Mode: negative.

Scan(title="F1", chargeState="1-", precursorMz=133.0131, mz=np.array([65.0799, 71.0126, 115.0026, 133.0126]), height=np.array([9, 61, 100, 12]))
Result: The ion is C4H5O5-. RT 844 s. Collision energy 30.
Fragment ions: 71.0126: C3H3O2- (loss of CH2O3); 115.0026: C4H3O4- (loss of H2O); 133.0126: C4H5O5- (precursor)

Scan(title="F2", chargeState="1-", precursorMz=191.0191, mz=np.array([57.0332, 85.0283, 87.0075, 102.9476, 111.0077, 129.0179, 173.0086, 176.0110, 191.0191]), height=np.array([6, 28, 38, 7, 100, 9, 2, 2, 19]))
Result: C6H8O7, seen as [M-H]-. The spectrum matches Citric acid, O=C(O)CC(O)(CC(=O)O)C(=O)O (MSI level 2). Belongs to Carboxylic acids and derivatives. RT 845 s. Collision energy 30.
Fragment ions: 57.0332: C3H5O-; 85.0283: C4H5O2-; 87.0075: C3H3O3-; 111.0077: C5H3O3- (loss of CH4O4); 129.0179: C5H5O4- (loss of CH2O3); 173.0086: C6H5O6- (loss of H2O); 191.0191: C6H7O7- (precursor)

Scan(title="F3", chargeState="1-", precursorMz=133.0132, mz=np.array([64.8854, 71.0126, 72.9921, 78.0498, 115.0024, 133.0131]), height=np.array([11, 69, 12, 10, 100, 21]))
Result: The ion is C4H5O5-. RT 848 s. Collision energy 30.
Fragment ions: 71.0126: C3H3O2- (loss of CH2O3); 72.9921: C2HO3- (loss of C2H4O2); 115.0024: C4H3O4- (loss of H2O); 133.0131: C4H5O5- (precursor)

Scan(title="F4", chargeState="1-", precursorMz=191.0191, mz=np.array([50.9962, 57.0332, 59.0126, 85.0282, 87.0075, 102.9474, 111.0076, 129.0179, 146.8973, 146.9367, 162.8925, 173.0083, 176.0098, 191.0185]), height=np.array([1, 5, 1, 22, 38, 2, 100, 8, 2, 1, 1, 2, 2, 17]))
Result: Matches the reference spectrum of Citric acid. Formula C6H8O7, ion [M-H]-, structure O=C(O)CC(O)(CC(=O)O)C(=O)O. (Carboxylic acids and derivatives). RT 848 s. Collision energy 30.
Fragment ions: 57.0332: C3H5O-; 85.0282: C4H5O2-; 87.0075: C3H3O3-; 111.0076: C5H3O3- (loss of CH4O4); 129.0179: C5H5O4- (loss of CH2O3); 173.0083: C6H5O6- (loss of H2O); 191.0185: C6H7O7- (precursor)

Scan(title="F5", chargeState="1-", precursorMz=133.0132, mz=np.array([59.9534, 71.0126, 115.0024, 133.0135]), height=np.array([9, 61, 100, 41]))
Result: The ion is C4H5O5-. RT 851 s. Collision energy 30.
Fragment ions: 71.0126: C3H3O2- (loss of CH2O3); 115.0024: C4H3O4- (loss of H2O); 133.0135: C4H5O5- (precursor)

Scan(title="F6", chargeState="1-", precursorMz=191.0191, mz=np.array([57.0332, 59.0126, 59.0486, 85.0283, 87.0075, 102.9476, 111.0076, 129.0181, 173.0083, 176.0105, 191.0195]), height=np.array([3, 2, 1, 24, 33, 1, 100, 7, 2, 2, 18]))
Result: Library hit: Citric acid; C6H8O7; [M-H]-; O=C(O)CC(O)(CC(=O)O)C(=O)O. Compound class: Carboxylic acids and derivatives. RT 852 s. Collision energy 30.
Fragment ions: 57.0332: C3H5O-; 85.0283: C4H5O2-; 87.0075: C3H3O3-; 111.0076: C5H3O3- (loss of CH4O4); 129.0181: C5H5O4- (loss of CH2O3); 173.0083: C6H5O6- (loss of H2O); 191.0195: C6H7O7- (precursor)

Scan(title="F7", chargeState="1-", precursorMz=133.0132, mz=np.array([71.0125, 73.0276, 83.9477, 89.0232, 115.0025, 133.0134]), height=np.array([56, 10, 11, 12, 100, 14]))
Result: The ion is C4H5O5-. RT 854 s. Collision energy 30.
Fragment ions: 71.0125: C3H3O2- (loss of CH2O3); 89.0232: C3H5O3- (loss of CO2); 115.0025: C4H3O4- (loss of H2O); 133.0134: C4H5O5- (precursor)

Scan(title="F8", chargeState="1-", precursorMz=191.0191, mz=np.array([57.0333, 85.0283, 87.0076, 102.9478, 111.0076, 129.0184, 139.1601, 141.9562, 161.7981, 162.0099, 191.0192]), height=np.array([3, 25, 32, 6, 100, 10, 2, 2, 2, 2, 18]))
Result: Citric acid, C6H8O7, [M-H]-, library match (level 2). SMILES O=C(O)CC(O)(CC(=O)O)C(=O)O Stereochemistry is not determined. Class: Organic acids and derivatives / Carboxylic acids and derivatives. RT 855 s. Collision energy 30.
Fragment ions: 57.0333: C3H5O-; 85.0283: C4H5O2-; 87.0076: C3H3O3-; 111.0076: C5H3O3- (loss of CH4O4); 129.0184: C5H5O4- (loss of CH2O3); 191.0192: C6H7O7- (precursor)

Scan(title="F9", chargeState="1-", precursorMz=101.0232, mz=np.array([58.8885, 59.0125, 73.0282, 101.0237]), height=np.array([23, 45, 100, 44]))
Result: The ion is C4H5O3-. RT 855 s. Collision energy 30.
Fragment ions: 59.0125: C2H3O2- (loss of C2H2O); 73.0282: C3H5O2- (loss of CO); 101.0237: C4H5O3- (precursor)

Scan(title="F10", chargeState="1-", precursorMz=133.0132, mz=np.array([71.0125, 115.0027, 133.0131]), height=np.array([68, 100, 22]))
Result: The ion is C4H5O5-. RT 857 s. Collision energy 30.
Fragment ions: 71.0125: C3H3O2- (loss of CH2O3); 115.0027: C4H3O4- (loss of H2O); 133.0131: C4H5O5- (precursor)

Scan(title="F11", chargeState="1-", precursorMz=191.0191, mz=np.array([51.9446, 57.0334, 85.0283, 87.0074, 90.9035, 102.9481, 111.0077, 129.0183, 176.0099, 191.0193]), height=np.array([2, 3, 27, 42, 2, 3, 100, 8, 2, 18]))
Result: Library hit: Citric acid; C6H8O7; [M-H]-; O=C(O)CC(O)(CC(=O)O)C(=O)O. (Carboxylic acids and derivatives). RT 858 s. Collision energy 30.
Fragment ions: 57.0334: C3H5O-; 85.0283: C4H5O2-; 87.0074: C3H3O3-; 111.0077: C5H3O3- (loss of CH4O4); 129.0183: C5H5O4- (loss of CH2O3); 191.0193: C6H7O7- (precursor)

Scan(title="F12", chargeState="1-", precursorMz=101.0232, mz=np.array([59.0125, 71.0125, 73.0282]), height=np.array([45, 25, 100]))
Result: The ion is C4H5O3-. RT 859 s. Collision energy 30.
Fragment ions: 59.0125: C2H3O2- (loss of C2H2O); 71.0125: C3H3O2- (loss of CH2O); 73.0282: C3H5O2- (loss of CO)

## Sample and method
Sample origin: Arabidopsis thaliana
Acquired on: Thermo Q Exactive HF hybrid Orbitrap
Preparation in this study: Lyophilized tissue extracted with methanol/MTBE/water; lipids on CSH C18 positive mode, polar metabolites on BEH amide HILIC in positive and negative mode, Thermo Q Exactive HF.
Method: HILIC amide, negative mode
Material: plant tissue
Title: Arabidopsis Nit1 knockout metabolomics
